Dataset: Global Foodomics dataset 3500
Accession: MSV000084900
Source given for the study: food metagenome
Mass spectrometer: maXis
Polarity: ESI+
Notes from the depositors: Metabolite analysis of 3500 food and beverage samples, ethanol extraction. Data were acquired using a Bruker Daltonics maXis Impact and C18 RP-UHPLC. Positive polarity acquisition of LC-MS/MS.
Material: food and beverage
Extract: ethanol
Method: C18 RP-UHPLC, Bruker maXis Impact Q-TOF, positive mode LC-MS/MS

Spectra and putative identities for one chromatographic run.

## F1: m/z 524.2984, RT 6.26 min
(339.2895, 100) "C21H39O3+"
(88.0393, 79) "C3H6NO2+"
(106.0499, 40) "C3H8NO3+"
(155.0104, 35) "C3H8O5P+"
(265.2521, 16) "C18H33O+"
(98.9838, 15) "H4O4P+"
(95.0853, 14)
(184.0735, 12)
(69.0702, 12)
(81.0699, 11) "C6H9+"
(135.1163, 10)
(121.1010, 6) "C9H13+"
(340.2929, 6)
(83.0855, 6)
ID: C24H46NO9P, [M+H]+: LPS 18:1 or an isomer (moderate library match). The chain is known only by its carbons and double bonds. Class: lysophosphatidylserine.

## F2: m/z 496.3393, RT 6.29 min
(184.0732, 100) "C5H15NO4P+"
(104.1069, 85) "C5H14NO+"
(86.0963, 16) "C5H12N+"
(496.3380, 14) "C24H51NO7P+ precursor"
(124.9999, 7) "C2H6O4P+"
(60.0812, 4)
(478.3293, 3)
(90.9763, 3)
(95.0900, 2)
(332.0532, 2)
(105.1104, 2)
(66.0651, 2)
(87.9629, 1)
(52.0384, 1)
ID: LPC 16:0, C24H50NO7P, [M+H]+; lysophosphatidylcholine by its class-specific fragments.

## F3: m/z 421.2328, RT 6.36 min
(421.2325, 100) "C18H39NaO7P+ precursor"
(146.9816, 40) "C2H5NaO4P+"
(321.1432, 33) "C12H27NaO6P+"
(80.9479, 14)
(221.0553, 14) "C6H15NaO5P+"
(203.0443, 12) "C6H13NaO4P+"
(90.9767, 9)
(341.2664, 5) "C18H38NaO4+ loss of HPO3"
(216.9223, 4)
(300.2321, 3)
(158.9635, 3)
(299.1416, 3)
ID: Ion C18H39NaO7P+, likely [M+Na]+ of C18H39O7P; structure open. Class: Organic phosphoric acids and derivatives.
Chance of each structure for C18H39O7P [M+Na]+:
Tri(butoxyethyl)phosphate, CCCCOCCOP(=O)(OCCOCCCC)OCCOCCCC 17%
other 83%

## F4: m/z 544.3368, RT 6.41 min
(104.1069, 100) "C5H14NO+"
(485.2635, 34) "C23H43NaO7P+ loss of C3H9N"
(146.9815, 15) "C2H5NaO4P+"
(86.0965, 13) "C5H12N+"
(544.3374, 4) "C26H52NNaO7P+ precursor"
(133.0860, 4)
(64.9777, 4)
(518.9939, 4)
(438.8972, 4)
(80.9481, 4)
(317.9968, 3)
(73.9705, 3)
(232.9017, 3)
(128.0996, 3)
ID: Ion C26H52NNaO7P+, likely [M+Na]+ of C26H52NO7P; structure open. Class: Glycerophospholipids.

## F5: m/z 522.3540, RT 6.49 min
(184.0733, 100) "C5H15NO4P+"
(104.1069, 83) "C5H14NO+"
(86.0965, 17) "C5H12N+"
(522.3564, 16) "C26H53NO7P+ precursor"
(85.0284, 13) "C4H5O2+"
(145.0497, 12) "C6H9O4+"
(127.0390, 7) "C6H7O3+"
(124.9998, 6) "C2H6O4P+"
(504.3451, 6) "C26H51NO6P+ loss of H2O"
(60.0812, 6) "C3H10N+"
(163.0604, 5)
(97.0280, 1)
(514.9307, 1)
(198.2140, 1)
ID: Fragments are those of a lysophosphatidylcholine. Mass fits LPC 18:1, C26H52NO7P, as [M+H]+.

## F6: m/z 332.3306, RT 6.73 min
(332.3309, 100) "C23H42N+ precursor"
(91.0542, 44) "C7H7+"
(240.2685, 22) "C16H34N+ loss of C7H8"
(58.0656, 18) "C3H8N+"
(149.0598, 10)
(128.9536, 2)
(105.0334, 2)
(92.0574, 1)
(254.8637, 1)
(108.8774, 1)
(102.8487, 1)
ID: Benzyl-dimethyl-tetradecylammonium, CCCCCCCCCCCCCC[N+](C)(C)Cc1ccccc1 or a close isomer (C23H42N, [M]+). Class: Benzene and substituted derivatives.
Chance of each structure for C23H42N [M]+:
Benzyl-dimethyl-tetradecylammonium, CCCCCCCCCCCCCC[N+](C)(C)Cc1ccccc1 95%
other 5%

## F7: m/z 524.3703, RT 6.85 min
(184.0733, 100) "C5H15NO4P+"
(104.1069, 90) "C5H14NO+"
(86.0964, 20) "C5H12N+"
(524.3689, 10) "C26H55NO7P+ precursor"
(60.0811, 7) "C3H10N+"
(124.9999, 5) "C2H6O4P+"
(506.3575, 5)
(185.0773, 2)
(262.9221, 2)
(341.3045, 2)
(105.1101, 2)
(258.1133, 1)
(64.9778, 1)
(95.0853, 1)
ID: Level 3: LPC 18:0 | C26H54NO7P | [M+H]+. Branching and the place of the chain on the backbone are not determined.

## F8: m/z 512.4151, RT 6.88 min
(89.0597, 100) "C4H9O2+"
(133.0861, 82) "C6H13O3+"
(327.2000, 39) "C14H31O8+"
(162.9978, 33)
(177.1117, 20) "C8H17O4+"
(71.0856, 10) "C5H11+"
(57.0704, 10) "C4H9+"
(80.9480, 9)
(191.0490, 6)
(140.0024, 6)
(392.0244, 5)
(90.9765, 5)
ID: Ion C26H58NO8+, likely [M+NH4]+ of C26H54O8; structure open. Class: Organooxygen compounds.
Chance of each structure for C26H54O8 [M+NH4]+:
Dodecylheptaglycol, CCCCCCCCCCCCOCCOCCOCCOCCOCCOCCOCCO 32%
CCCCCCCCCCC(C)OCCOCCOCCOCCOCCOCCOCCO (in silico) 4%
other 64%

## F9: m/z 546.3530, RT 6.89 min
(104.1069, 100) "C5H14NO+"
(487.2781, 30) "C23H45NaO7P+ loss of C3H9N"
(86.0966, 17) "C5H12N+"
(89.0597, 14)
(133.0859, 8)
(146.9819, 8) "C2H5NaO4P+"
(165.0910, 6)
(121.0648, 6) "C8H9O+"
(71.0859, 5)
(90.9767, 5)
(216.9210, 4)
(246.8696, 4)
(244.0421, 4)
(361.2639, 4)
ID: LPC 18:0, C26H54NO7P, [M+Na]+ (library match). Class: lysophosphatidylcholine.

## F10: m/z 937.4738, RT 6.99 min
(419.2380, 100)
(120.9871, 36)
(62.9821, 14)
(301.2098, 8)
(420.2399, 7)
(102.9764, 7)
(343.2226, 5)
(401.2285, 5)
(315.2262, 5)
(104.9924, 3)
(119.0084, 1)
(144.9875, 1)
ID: No annotation.

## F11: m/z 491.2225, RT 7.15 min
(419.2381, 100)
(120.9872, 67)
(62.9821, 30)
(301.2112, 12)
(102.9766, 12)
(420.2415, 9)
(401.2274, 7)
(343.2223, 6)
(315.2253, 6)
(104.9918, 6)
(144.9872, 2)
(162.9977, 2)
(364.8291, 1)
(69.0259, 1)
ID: Unknown.

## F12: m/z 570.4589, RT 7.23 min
(89.0597, 100) "C4H9O2+"
(133.0858, 63) "C6H13O3+"
(85.1012, 21) "C6H13+"
(177.1120, 19) "C8H17O4+"
(71.0856, 17) "C5H11+"
(57.0703, 16) "C4H9+"
(371.2280, 16) "C16H35O9+"
(162.9975, 6)
(119.0080, 5)
(504.5103, 4)
(408.1774, 4)
(73.0287, 4)
(218.9971, 3)
(76.9116, 3)
ID: Ion C29H64NO9+, likely [M+NH4]+ of C29H60O9; structure open. Class: Organooxygen compounds.
Chance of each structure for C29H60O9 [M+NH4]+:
CCCCCCCCCCCC(C)OCCOCCOCCOCCOCCOCCOCCOCCO 26%
CCCCCCCCCCCCCOCCOCCOCCOCCOCCOCCOCCOCCO 14%
CCCCCCCCCCC(CC)OCCOCCOCCOCCOCCOCCOCCOCCO (in silico) 4%
CCCCCCC(CCCCCC)OCCOCCOCCOCCOCCOCCOCCOCCO (in silico) 3%
other 53%

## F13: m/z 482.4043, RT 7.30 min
(89.0597, 100)
(133.0858, 47)
(283.1744, 34) "C12H27O7+"
(132.9873, 21)
(85.1012, 19) "C6H13+"
(177.1121, 17)
(71.0858, 15) "C5H11+"
(57.0702, 11) "C4H9+"
(90.9766, 10)
(288.9212, 5)
(80.9479, 4)
(220.9346, 3)
(330.0585, 3)
(366.2794, 3)
ID: Ion C25H56NO7+, likely [M+NH4]+ of C25H52O7; structure open. Class: Organooxygen compounds.
Chance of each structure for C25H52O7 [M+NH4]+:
CCCCCCCCCCCCCOCCOCCOCCOCCOCCOCCO 30%
CCCCCCCCCCCC(C)OCCOCCOCCOCCOCCOCCO (in silico) 4%
CC(C)CCCCCCCCCCOCCOCCOCCOCCOCCOCCO 3%
other 63%

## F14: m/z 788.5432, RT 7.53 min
(184.0732, 100)
(603.5326, 47) "C39H71O4+"
(95.0852, 38) "C7H11+"
(81.0699, 33) "C6H9+"
(67.0545, 27) "C5H7+"
(83.0856, 12) "C6H11+"
(71.0858, 11) "C5H11+"
(109.1008, 11) "C8H13+"
(97.1009, 11) "C7H13+"
(185.0759, 11)
(69.0701, 11) "C5H9+"
(93.0698, 9) "C7H9+"
(57.0704, 8) "C4H9+"
(55.0546, 6) "C4H7+"
ID: Level 3: PS 36:2 | C42H78NO10P | [M+H]+.

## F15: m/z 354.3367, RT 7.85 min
(97.1012, 100) "C7H13+"
(83.0856, 96) "C6H11+"
(69.0702, 88) "C5H9+"
(95.0855, 87) "C7H11+"
(81.0700, 74) "C6H9+"
(319.2998, 50) "C22H39O+ loss of H2O + NH3"
(109.1012, 49) "C8H13+"
(57.0703, 49) "C4H9+"
(111.1168, 49) "C8H15+"
(55.0547, 35) "C4H7+"
(71.0858, 33) "C5H11+"
(308.8984, 33)
(67.0545, 32) "C5H7+"
(123.1168, 28) "C9H15+"
ID: Composition C22H44NO2+; not identified further.

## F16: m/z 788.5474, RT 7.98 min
(184.0735, 100)
(603.5380, 40)
(185.0768, 21)
(81.0699, 19) "C6H9+"
(95.0854, 17) "C7H11+"
(67.0545, 16) "C5H7+"
(83.0856, 13) "C6H11+"
(109.1012, 12) "C8H13+"
(97.1010, 12) "C7H13+"
(57.0702, 12) "C4H9+"
(86.0963, 10)
(71.0859, 6) "C5H11+"
(107.0854, 5) "C8H11+"
(55.0547, 5) "C4H7+"
ID: phosphatidylserine; PS 36:2; C42H78NO10P; [M+H]+.

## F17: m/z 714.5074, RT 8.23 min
(573.4902, 100) "C37H65O4+"
(81.0701, 66) "C6H9+"
(95.0854, 63) "C7H11+"
(67.0545, 44) "C5H7+"
(574.4919, 30)
(121.1013, 28) "C9H13+"
(83.0856, 28) "C6H11+"
(69.0702, 28) "C5H9+"
(93.0699, 13) "C7H9+"
(109.1011, 11) "C8H13+"
(149.1315, 11) "C11H17+"
(406.7475, 8)
(429.8662, 8)
(97.1010, 7) "C7H13+"
ID: PE 34:3, C39H72NO8P, [M+H]+; phosphatidylethanolamine by its class-specific fragments.

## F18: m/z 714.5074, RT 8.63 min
(573.4890, 100) "C37H65O4+"
(95.0856, 42) "C7H11+"
(81.0699, 38) "C6H9+"
(93.0699, 33) "C7H9+"
(57.0704, 31) "C4H9+"
(67.0546, 28) "C5H7+"
(71.0858, 27) "C5H11+"
(109.1011, 26) "C8H13+"
(121.1010, 19) "C9H13+"
(79.0544, 19) "C6H7+"
(83.0854, 19) "C6H11+"
(107.0858, 19) "C8H11+"
(59.0495, 10) "C3H7O+"
(574.4880, 9)
ID: Composition C39H73NO8P+; not identified further. Class: Glycerophospholipids.

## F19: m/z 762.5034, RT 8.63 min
(184.0734, 100)
(120.9662, 80)
(164.0084, 79) "C2H8NNaO4P+"
(185.0766, 15)
(95.0856, 13) "C7H11+"
(109.1016, 10) "C8H13+"
(328.9474, 8)
(81.0700, 8) "C6H9+"
(577.5314, 8) "C39H70NaO+"
(67.0547, 7) "C5H7+"
(260.8253, 6)
(311.7677, 6)
(67.0459, 6)
(77.8940, 5)
ID: Composition C41H74NNaO8P+; not identified further. Class: Glycerophospholipids.

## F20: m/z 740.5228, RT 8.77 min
(599.5037, 100) "C39H67O4+"
(95.0855, 72) "C7H11+"
(81.0699, 66) "C6H9+"
(67.0545, 51) "C5H7+"
(109.1011, 38) "C8H13+"
(93.0698, 34) "C7H9+"
(121.1011, 30) "C9H13+"
(600.5072, 28)
(79.0544, 28) "C6H7+"
(69.0700, 27) "C5H9+"
(107.0853, 27) "C8H11+"
(83.0856, 23) "C6H11+"
(135.1168, 15) "C10H15+"
(55.0547, 14) "C4H7+"
ID: Level 3: PE 36:4 | C41H74NO8P | [M+H]+.

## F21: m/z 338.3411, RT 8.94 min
(338.3414, 100) "C22H44NO+ precursor"
(83.0856, 86) "C6H11+"
(97.1012, 79) "C7H13+"
(69.0702, 79) "C5H9+"
(57.0703, 57) "C4H9+"
(95.0855, 53) "C7H11+"
(81.0700, 49) "C6H9+"
(321.3149, 43) "C22H41O+ loss of NH3"
(111.1168, 39) "C8H15+"
(135.1168, 39) "C10H15+"
(71.0858, 38) "C5H11+"
(303.3040, 35) "C22H39+ loss of H2O + NH3"
(121.1011, 32) "C9H13+"
(109.1012, 32) "C8H13+"
ID: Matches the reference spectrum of FA 22:1 amide: C22H43NO, ion [M+H]+. Compound class: fatty acid amide.

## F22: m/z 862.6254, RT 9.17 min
(264.2684, 100) "C18H34N+"
(520.5068, 14) "C34H66NO2+"
(252.2671, 11)
(265.2714, 10)
(282.2774, 9)
(82.0652, 4) "C5H8N+"
(502.5001, 4) "C34H64NO+"
(236.2363, 2)
(256.2635, 2) "C16H34NO+"
(121.1009, 1)
(67.0547, 1)
(85.0286, 1) "C4H5O2+"
(254.9088, 1)
(103.8562, 1)
ID: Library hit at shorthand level: Hex2Cer 18:1;O2/16:0 | C46H87NO13 | [M+H]+. Belongs to dihexosylceramide.
